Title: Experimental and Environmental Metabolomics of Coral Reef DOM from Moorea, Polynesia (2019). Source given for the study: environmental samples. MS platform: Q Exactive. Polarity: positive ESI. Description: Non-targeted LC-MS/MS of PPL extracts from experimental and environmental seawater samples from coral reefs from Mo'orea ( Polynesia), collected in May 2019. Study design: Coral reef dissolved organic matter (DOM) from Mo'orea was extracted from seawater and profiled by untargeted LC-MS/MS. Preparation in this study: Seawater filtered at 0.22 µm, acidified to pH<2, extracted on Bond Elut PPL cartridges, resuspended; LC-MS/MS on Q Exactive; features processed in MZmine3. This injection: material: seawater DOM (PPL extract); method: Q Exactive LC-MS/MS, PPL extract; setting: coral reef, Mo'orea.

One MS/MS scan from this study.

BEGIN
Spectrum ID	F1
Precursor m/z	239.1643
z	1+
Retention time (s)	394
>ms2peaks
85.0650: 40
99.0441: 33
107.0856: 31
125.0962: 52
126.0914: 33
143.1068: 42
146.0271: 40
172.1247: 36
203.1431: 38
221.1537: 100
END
Ion formula C14H23O3+; adduct and structure open. Estimated probability 1.00.
Annotated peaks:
- m/z 85.0650 C5H9O+
- m/z 99.0441 C5H7O2+
- m/z 107.0856 C8H11+
- m/z 125.0962 C8H13O+
- m/z 143.1068 C8H15O2+
- m/z 172.1247 C13H16+•
- m/z 203.1431 C14H19O+
- m/z 221.1537 C14H21O2+
